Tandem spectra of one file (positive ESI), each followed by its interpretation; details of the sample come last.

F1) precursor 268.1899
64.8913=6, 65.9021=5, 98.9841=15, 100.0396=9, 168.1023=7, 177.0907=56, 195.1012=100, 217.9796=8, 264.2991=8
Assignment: Composition C15H26NO3+; not identified further. Confidence 0.99. Elutes at 7 s.
Peak assignments: 195.1012 C11H15O3+ | 168.1023 C9H14NO2+

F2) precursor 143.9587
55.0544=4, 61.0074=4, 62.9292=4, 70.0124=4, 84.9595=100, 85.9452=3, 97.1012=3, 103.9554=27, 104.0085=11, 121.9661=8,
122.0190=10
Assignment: No annotation. Elutes at 10 s.

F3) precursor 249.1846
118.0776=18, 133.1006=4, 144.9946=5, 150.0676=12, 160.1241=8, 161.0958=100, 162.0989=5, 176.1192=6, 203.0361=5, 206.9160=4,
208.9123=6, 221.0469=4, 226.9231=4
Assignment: Composition C16H25O2+; not identified further. Possibly formed in the source. Confidence 0.98. Elutes at 14 s.
Peak assignments: 161.0958 C11H13O+ | 150.0676 C9H10O2+• | 118.0776 C9H10+•

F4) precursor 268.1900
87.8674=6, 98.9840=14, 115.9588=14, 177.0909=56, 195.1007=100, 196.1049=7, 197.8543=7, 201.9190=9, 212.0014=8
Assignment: Composition C15H26NO3+; not identified further. Confidence 0.99. Elutes at 32 s.
Peak assignments: 195.1007 C11H15O3+

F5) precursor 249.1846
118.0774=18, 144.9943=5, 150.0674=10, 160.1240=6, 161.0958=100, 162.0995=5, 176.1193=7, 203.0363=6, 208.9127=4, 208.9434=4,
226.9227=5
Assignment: Composition C16H25O2+; not identified further. Likely class: Organooxygen compounds. Possibly formed in the source. Confidence 0.98. Elutes at 36 s.
Peak assignments: 161.0958 C11H13O+ | 150.0674 C9H10O2+• | 118.0774 C9H10+•

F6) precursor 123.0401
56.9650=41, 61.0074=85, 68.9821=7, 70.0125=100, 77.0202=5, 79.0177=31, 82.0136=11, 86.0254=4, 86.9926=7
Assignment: Not annotated. Elutes at 58 s.

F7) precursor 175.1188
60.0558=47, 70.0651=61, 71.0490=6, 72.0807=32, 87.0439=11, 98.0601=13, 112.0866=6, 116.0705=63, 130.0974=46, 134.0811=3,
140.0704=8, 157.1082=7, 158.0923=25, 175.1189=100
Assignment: [M+H]+ of Arginine (C6H14N4O2); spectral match. N=C(N)NCCCC(N)C(=O)O. Elutes at 68 s.
Peak assignments: 175.1189 precursor | 158.0923 C6H12N3O2+ | 157.1082 C6H13N4O+ | 130.0974 C5H12N3O+ | 116.0705 C5H10NO2+ (*CCCC(N)C(=O)O) | 112.0866 C5H10N3+ | 98.0601 C5H8NO+ | 72.0807 C4H10N+ | 71.0490 C4H7O+ | 70.0651 C4H8N+

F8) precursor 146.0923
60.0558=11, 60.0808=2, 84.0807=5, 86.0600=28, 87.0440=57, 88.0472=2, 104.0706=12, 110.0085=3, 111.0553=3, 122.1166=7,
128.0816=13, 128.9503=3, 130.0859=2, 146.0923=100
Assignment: Likely formula C5H11N3O2 ([M+H]+, ion C5H12N3O2+). Confidence 0.98. Elutes at 68 s.
Ranked candidates for C5H11N3O2 [M+H]+: 0.45 4-guanidinobutanoic acid, NC(N)=NCCCC(=O)O | 0.17 4-(hydrazinylmethylideneamino)butanoic acid, NN=CNCCCC(=O)O | 0.38 none of these
Peak assignments: 146.0923 precursor | 128.0816 C5H10N3O+ | 111.0553 C5H7N2O+ | 104.0706 C4H10NO2+ | 87.0440 C4H7O2+ | 86.0600 C4H8NO+

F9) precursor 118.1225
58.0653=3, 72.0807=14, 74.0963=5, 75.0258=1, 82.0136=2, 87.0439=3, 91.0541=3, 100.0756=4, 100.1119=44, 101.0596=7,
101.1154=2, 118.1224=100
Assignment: Likely formula C6H15NO ([M+H]+, ion C6H16NO+). Confidence 0.94. Elutes at 68 s.
Ranked candidates for C6H15NO [M+H]+: 0.36 N,N-Diethylethanolamine, CCN(CC)CCO | 0.07 3-(ethylamino)butan-2-ol, CCNC(C)C(C)O | 0.57 none of these
Peak assignments: 118.1224 precursor | 100.1119 C6H14N+ | 74.0963 C4H12N+ | 72.0807 C4H10N+ | 58.0653 C3H8N+

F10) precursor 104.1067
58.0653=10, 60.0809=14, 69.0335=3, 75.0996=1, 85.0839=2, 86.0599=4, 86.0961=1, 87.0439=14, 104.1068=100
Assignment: [M]+ of C5H14NO: Choline, C[N+](C)(C)CCO. Likely class: Organonitrogen compounds. Confidence 0.96. Elutes at 70 s.
Ranked candidates for C5H14NO [M]+: 0.96 Choline, C[N+](C)(C)CCO | 0.04 none of these
Peak assignments: 104.1068 precursor | 86.0961 C5H12N+ | 60.0809 C3H10N+ protonated trimethylamine | 58.0653 C3H8N+ dimethyliminium

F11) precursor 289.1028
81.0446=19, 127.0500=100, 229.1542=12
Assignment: Likely formula C11H16N2O7 ([M+H]+, ion C11H17N2O7+). Confidence 0.97. Elutes at 71 s.
Ranked candidates for C11H16N2O7 [M+H]+: 0.10 O=C(O)Cc1cn(C2OC(CO)C(O)C(O)C2O)cn1 (in silico) | 0.06 O=C(Cc1cnc[nH]1)OC1OC(CO)C(O)C(O)C1O (in silico) | 0.84 none of these
Peak assignments: 127.0500 C5H7N2O2+ | 81.0446 C4H5N2+

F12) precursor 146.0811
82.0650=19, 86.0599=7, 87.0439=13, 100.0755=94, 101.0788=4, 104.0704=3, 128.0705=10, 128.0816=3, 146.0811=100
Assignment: Likely formula C6H11NO3 ([M+H]+, ion C6H12NO3+). Confidence 0.96. Elutes at 72 s.
Ranked candidates for C6H11NO3 [M+H]+: 0.11 CN1CC(O)CC1C(=O)O | 0.03 O=C(O)C1CCC(O)CN1 | 0.86 none of these
Peak assignments: 146.0811 precursor | 128.0705 C6H10NO2+ | 100.0755 C5H10NO+ | 87.0439 C4H7O2+ | 86.0599 C4H8NO+ | 82.0650 C5H8N+

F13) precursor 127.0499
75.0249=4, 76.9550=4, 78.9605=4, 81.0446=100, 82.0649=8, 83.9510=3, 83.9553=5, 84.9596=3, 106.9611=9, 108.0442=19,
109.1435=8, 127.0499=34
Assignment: Likely formula C5H6N2O2 ([M+H]+, ion C5H7N2O2+). Confidence 0.95. Elutes at 72 s.
Ranked candidates for C5H6N2O2 [M+H]+: 0.30 4-imidazoleacetic acid, O=C(O)Cc1cnc[nH]1 | 0.10 1-Imidazoleacetic acid, O=C(O)Cn1ccnc1 | 0.60 none of these
Peak assignments: 127.0499 precursor | 81.0446 C4H5N2+

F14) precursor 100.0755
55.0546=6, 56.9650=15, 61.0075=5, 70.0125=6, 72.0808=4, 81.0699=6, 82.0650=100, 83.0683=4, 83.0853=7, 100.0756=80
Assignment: Likely formula C5H9NO ([M+H]+, ion C5H10NO+). Confidence 0.96. Elutes at 73 s.
Peak assignments: 100.0756 precursor | 82.0650 C5H8N+ | 55.0546 C4H7+

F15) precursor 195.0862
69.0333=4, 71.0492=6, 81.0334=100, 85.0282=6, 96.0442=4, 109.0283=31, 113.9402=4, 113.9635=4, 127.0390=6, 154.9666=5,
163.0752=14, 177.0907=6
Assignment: Formula C7H14O6, ion [M+H]+. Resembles Quebrachitol (COC1C(O)C(O)C(O)C(O)C1O) but not peak for peak; possibly an isomer. Elutes at 75 s.
Peak assignments: 127.0390 C6H7O3+ | 109.0283 C6H5O2+ | 85.0282 C4H5O2+ | 81.0334 C5H5O+ | 71.0492 C4H7O+ | 69.0333 C4H5O+

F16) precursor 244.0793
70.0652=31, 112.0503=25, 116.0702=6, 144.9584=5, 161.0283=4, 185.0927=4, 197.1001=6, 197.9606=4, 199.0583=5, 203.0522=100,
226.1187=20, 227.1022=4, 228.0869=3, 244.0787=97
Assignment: Likely formula C8H15NO6 ([M+Na]+, ion C8H15NNaO6+). Another ion of the same compound would help confirm this. Confidence 0.92. Elutes at 75 s.
Peak assignments: 244.0787 precursor | 203.0522 C6H12NaO6+ | 199.0583 C7H12NaO5+ | 116.0702 C5H10NO2+ | 70.0652 C4H8N+

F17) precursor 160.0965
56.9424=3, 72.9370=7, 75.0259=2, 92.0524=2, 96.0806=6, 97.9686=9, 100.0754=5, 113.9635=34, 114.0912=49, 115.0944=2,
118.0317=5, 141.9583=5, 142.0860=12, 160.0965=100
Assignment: Likely formula C7H13NO3 ([M+H]+, ion C7H14NO3+). Confidence 0.92. Elutes at 76 s.
Ranked candidates for C7H13NO3 [M+H]+: 0.08 4-hydroxy-1-methylpiperidine-2-carboxylic acid, CN1CCC(O)CC1C(=O)O | 0.04 1-(1-hydroxyethyl)pyrrolidine-2-carboxylic acid, CC(O)N1CCCC1C(=O)O | 0.88 none of these
Peak assignments: 160.0965 precursor | 142.0860 C7H12NO2+ | 114.0912 C6H12NO+ | 100.0754 C5H10NO+ | 96.0806 C6H10N+

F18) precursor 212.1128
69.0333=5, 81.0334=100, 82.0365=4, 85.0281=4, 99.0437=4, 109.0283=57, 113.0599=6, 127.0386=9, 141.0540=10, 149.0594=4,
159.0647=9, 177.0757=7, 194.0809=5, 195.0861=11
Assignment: Formula C7H14O6, ion [M+NH4]+. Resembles Quebrachitol (COC1C(O)C(O)C(O)C(O)C1O) but not peak for peak; possibly an isomer. Elutes at 78 s.
Peak assignments: 195.0861 C7H15O6+ | 177.0757 C7H13O5+ | 159.0647 C7H11O4+ | 141.0540 C7H9O3+ | 127.0386 C6H7O3+ | 109.0283 C6H5O2+ | 81.0334 C5H5O+

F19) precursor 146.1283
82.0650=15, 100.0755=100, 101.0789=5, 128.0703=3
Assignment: Likely formula C6H15N3O ([M+H]+, ion C6H16N3O+). Confidence 0.92. Elutes at 78 s.
Peak assignments: 100.0755 C5H10NO+ | 82.0650 C5H8N+

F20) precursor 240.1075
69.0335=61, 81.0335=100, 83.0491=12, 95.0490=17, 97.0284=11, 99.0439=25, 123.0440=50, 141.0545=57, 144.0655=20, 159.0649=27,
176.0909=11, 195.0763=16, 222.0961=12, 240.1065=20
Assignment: Composition C8H18NO7+; not identified further. Confidence 1.00. Elutes at 79 s.
Peak assignments: 240.1065 precursor | 222.0961 C8H16NO6+ | 176.0909 C7H14NO4+ | 159.0649 C7H11O4+ | 141.0545 C7H9O3+ | 123.0440 C7H7O2+ | 99.0439 C5H7O2+ | 97.0284 C5H5O2+ | 95.0490 C6H7O+ | 83.0491 C5H7O+ | 81.0335 C5H5O+ | 69.0335 C4H5O+

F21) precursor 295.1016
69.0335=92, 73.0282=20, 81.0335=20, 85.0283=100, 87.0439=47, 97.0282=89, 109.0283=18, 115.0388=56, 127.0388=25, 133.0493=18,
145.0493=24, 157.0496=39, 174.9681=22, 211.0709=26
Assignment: Composition C11H19O9+; not identified further. Confidence 1.00. Elutes at 80 s.
Peak assignments: 157.0496 C7H9O4+ | 145.0493 C6H9O4+ | 133.0493 C5H9O4+ | 127.0388 C6H7O3+ | 115.0388 C5H7O3+ | 109.0283 C6H5O2+ | 97.0282 C5H5O2+ | 87.0439 C4H7O2+ | 85.0283 C4H5O2+ | 81.0335 C5H5O+ | 73.0282 C3H5O2+ | 69.0335 C4H5O+

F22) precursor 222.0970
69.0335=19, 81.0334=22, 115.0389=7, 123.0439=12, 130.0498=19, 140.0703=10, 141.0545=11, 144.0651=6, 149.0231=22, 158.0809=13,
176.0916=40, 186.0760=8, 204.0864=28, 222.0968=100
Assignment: Likely formula C8H15NO6 ([M+H]+, ion C8H16NO6+). Confidence 0.96. Elutes at 82 s.
Ranked candidates for C8H15NO6 [M+H]+: 0.18 O=C(O)C1CC(O)C(O)C(C(O)CO)N1 | 0.03 CC(NC(CCC(=O)O)C(=O)O)C(O)O (in silico) | 0.79 none of these
Peak assignments: 222.0968 precursor | 204.0864 C8H14NO5+ | 186.0760 C8H12NO4+ | 176.0916 C7H14NO4+ | 158.0809 C7H12NO3+ | 144.0651 C6H10NO3+ | 141.0545 C7H9O3+ | 140.0703 C7H10NO2+ | 130.0498 C5H8NO3+ | 123.0439 C7H7O2+ | 115.0389 C5H7O3+ | 81.0334 C5H5O+ | 69.0335 C4H5O+

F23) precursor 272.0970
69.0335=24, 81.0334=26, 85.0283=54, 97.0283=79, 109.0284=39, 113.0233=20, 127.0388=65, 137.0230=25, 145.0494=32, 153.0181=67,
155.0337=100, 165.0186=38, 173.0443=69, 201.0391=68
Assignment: Likely formula C8H14O9 ([M+NH4]+, ion C8H18NO9+). Confidence 0.99. Elutes at 82 s.
Peak assignments: 201.0391 C8H9O6+ | 173.0443 C7H9O5+ | 155.0337 C7H7O4+ | 153.0181 C7H5O4+ | 145.0494 C6H9O4+ | 137.0230 C7H5O3+ | 127.0388 C6H7O3+ | 113.0233 C5H5O3+ | 109.0284 C6H5O2+ | 97.0283 C5H5O2+ | 85.0283 C4H5O2+ | 81.0334 C5H5O+ | 69.0335 C4H5O+

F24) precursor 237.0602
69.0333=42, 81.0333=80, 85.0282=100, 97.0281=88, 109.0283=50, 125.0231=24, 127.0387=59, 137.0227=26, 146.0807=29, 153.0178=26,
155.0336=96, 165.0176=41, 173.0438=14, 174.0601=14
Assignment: Composition C8H13O8+; not identified further. Confidence 1.00. Elutes at 84 s.
Peak assignments: 173.0438 C7H9O5+ | 165.0176 C8H5O4+ | 155.0336 C7H7O4+ | 153.0178 C7H5O4+ | 137.0227 C7H5O3+ | 127.0387 C6H7O3+ | 125.0231 C6H5O3+ | 109.0283 C6H5O2+ | 97.0281 C5H5O2+ | 85.0282 C4H5O2+ | 81.0333 C5H5O+ | 69.0333 C4H5O+

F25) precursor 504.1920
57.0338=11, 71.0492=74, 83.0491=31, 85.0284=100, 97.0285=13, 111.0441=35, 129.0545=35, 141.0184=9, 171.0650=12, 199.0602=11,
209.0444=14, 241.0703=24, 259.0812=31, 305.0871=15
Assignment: Likely formula C18H30O15 ([M+NH4]+, ion C18H34NO15+). Likely class: Organooxygen compounds. Confidence 0.99. Elutes at 86 s.
Peak assignments: 259.0812 C11H15O7+ | 241.0703 C11H13O6+ | 209.0444 C10H9O5+ | 199.0602 C9H11O5+ | 171.0650 C8H11O4+ | 141.0184 C6H5O4+ | 129.0545 C6H9O3+ | 111.0441 C6H7O2+ | 97.0285 C5H5O2+ | 85.0284 C4H5O2+ | 83.0491 C5H7O+ | 71.0492 C4H7O+ | 57.0338 C3H5O+

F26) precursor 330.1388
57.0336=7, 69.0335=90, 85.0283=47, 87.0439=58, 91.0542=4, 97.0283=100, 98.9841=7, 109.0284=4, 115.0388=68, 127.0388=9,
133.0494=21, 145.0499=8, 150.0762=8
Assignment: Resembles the [M+NH4]+ spectrum of Difructose anhydride III (OCC1OC2(COC3(CO)OC(CO)C(O)C3O2)C(O)C1O, m/z 342.1395); the precursor differs by -C. Ion C11H24NO10+, neutral C11H20O10. The link is tentative. Elutes at 87 s.
Peak assignments: 145.0499 C6H9O4+ | 133.0494 C5H9O4+ | 127.0388 C6H7O3+ | 115.0388 C5H7O3+ | 97.0283 C5H5O2+ | 87.0439 C4H7O2+ | 85.0283 C4H5O2+ | 69.0335 C4H5O+ | 57.0336 C3H5O+

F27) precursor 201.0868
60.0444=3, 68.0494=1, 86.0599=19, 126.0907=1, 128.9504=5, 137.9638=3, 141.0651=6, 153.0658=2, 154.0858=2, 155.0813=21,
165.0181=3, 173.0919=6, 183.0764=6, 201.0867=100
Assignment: Likely formula C8H12N2O4 ([M+H]+, ion C8H13N2O4+). Confidence 0.93. Elutes at 87 s.
Ranked candidates for C8H12N2O4 [M+H]+: 0.47 O=C1C(CO)N=C(O)C2CC(O)CN12 | 0.05 O=C1NC(CO)C(=O)N2CCOCC12 | 0.04 O=C1NC(CO)C(=O)N2CCC(O)C12 (in silico) | 0.44 none of these
Peak assignments: 201.0867 precursor | 183.0764 C8H11N2O3+ | 173.0919 C7H13N2O3+ | 155.0813 C7H11N2O2+ | 153.0658 C7H9N2O2+ | 141.0651 C6H9N2O2+ | 126.0907 C7H12NO+ | 86.0599 C4H8NO+ | 68.0494 C4H6N+ | 60.0444 C2H6NO+

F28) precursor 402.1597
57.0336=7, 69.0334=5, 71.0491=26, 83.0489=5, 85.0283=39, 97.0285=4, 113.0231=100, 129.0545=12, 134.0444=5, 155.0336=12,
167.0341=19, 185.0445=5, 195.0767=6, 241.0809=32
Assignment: Likely formula C14H24O12 ([M+NH4]+, ion C14H28NO12+). Confidence 0.97. Elutes at 88 s.
Peak assignments: 185.0445 C8H9O5+ | 167.0341 C8H7O4+ | 155.0336 C7H7O4+ | 129.0545 C6H9O3+ | 113.0231 C5H5O3+ | 97.0285 C5H5O2+ | 85.0283 C4H5O2+ | 83.0489 C5H7O+ | 71.0491 C4H7O+ | 69.0334 C4H5O+ | 57.0336 C3H5O+

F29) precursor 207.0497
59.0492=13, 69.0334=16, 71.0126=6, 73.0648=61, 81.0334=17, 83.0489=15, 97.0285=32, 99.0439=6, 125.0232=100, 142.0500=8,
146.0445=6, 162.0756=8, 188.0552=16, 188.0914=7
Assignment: Likely formula C7H10O7 ([M+H]+, ion C7H11O7+). Confidence 0.96. Elutes at 88 s.
Peak assignments: 125.0232 C6H5O3+ | 99.0439 C5H7O2+ | 97.0285 C5H5O2+ | 83.0489 C5H7O+ | 81.0334 C5H5O+ | 73.0648 C4H9O+ | 71.0126 C3H3O2+ | 69.0334 C4H5O+ | 59.0492 C3H7O+

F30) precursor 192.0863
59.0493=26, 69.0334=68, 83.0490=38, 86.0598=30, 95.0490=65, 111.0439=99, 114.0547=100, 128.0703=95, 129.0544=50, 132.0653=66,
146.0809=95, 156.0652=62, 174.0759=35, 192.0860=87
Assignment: Composition C7H14NO5+; not identified further. Confidence 1.00. Elutes at 88 s.
Peak assignments: 192.0860 precursor | 174.0759 C7H12NO4+ | 156.0652 C7H10NO3+ | 146.0809 C6H12NO3+ | 132.0653 C5H10NO3+ | 129.0544 C6H9O3+ | 128.0703 C6H10NO2+ | 114.0547 C5H8NO2+ | 111.0439 C6H7O2+ | 95.0490 C6H7O+ | 86.0598 C4H8NO+ | 83.0490 C5H7O+ | 69.0334 C4H5O+ | 59.0493 C3H7O+

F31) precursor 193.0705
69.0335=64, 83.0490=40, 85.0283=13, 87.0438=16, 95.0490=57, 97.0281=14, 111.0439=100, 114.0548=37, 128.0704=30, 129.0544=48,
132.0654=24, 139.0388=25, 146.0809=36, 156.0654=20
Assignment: Composition C7H13O6+; not identified further. Confidence 1.00. Elutes at 89 s.
Peak assignments: 139.0388 C7H7O3+ | 129.0544 C6H9O3+ | 111.0439 C6H7O2+ | 97.0281 C5H5O2+ | 95.0490 C6H7O+ | 87.0438 C4H7O2+ | 85.0283 C4H5O2+ | 83.0490 C5H7O+ | 69.0335 C4H5O+

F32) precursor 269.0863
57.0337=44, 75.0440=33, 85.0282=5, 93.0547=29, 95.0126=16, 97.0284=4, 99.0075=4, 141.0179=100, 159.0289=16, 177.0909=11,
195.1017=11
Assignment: Likely formula C9H16O9 ([M+H]+, ion C9H17O9+). Confidence 0.98. Elutes at 90 s.
Ranked candidates for C9H16O9 [M+H]+: 0.06 O=C(O)C1OC(OCC(O)CO)C(O)C(O)C1O (in silico) | 0.05 O=C(O)C1OC(OC(CO)CO)C(O)C(O)C1O (in silico) | 0.89 none of these
Peak assignments: 159.0289 C6H7O5+ | 141.0179 C6H5O4+ | 99.0075 C4H3O3+ | 95.0126 C5H3O2+ | 93.0547 C3H9O3+ | 85.0282 C4H5O2+ | 75.0440 C3H7O2+ | 57.0337 C3H5O+

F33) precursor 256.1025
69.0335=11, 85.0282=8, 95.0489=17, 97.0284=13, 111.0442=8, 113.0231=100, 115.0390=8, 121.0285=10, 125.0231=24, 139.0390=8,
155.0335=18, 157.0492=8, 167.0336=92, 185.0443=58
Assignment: Likely formula C8H14O8 ([M+NH4]+, ion C8H18NO8+). Confidence 0.98. Elutes at 91 s.
Ranked candidates for C8H14O8 [M+NH4]+: 0.11 3-Deoxy-manno-oct-2-ulosonic acid, O=C(O)C1(O)CC(O)C(O)C(C(O)CO)O1 | 0.05 O=C(O)C(=O)CC(O)C(O)C(O)C(O)CO | 0.04 O=C(O)CC(O)C1OC(O)C(O)C(O)C1O | 0.80 none of these
Peak assignments: 185.0443 C8H9O5+ | 167.0336 C8H7O4+ | 157.0492 C7H9O4+ | 155.0335 C7H7O4+ | 139.0390 C7H7O3+ | 125.0231 C6H5O3+ | 121.0285 C7H5O2+ | 115.0390 C5H7O3+ | 113.0231 C5H5O3+ | 111.0442 C6H7O2+ | 97.0284 C5H5O2+ | 95.0489 C6H7O+ | 85.0282 C4H5O2+ | 69.0335 C4H5O+

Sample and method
Organisms in the study include: Aspergillaceae sp., Meruliaceae sp.
Instrument: Q Exactive Plus
This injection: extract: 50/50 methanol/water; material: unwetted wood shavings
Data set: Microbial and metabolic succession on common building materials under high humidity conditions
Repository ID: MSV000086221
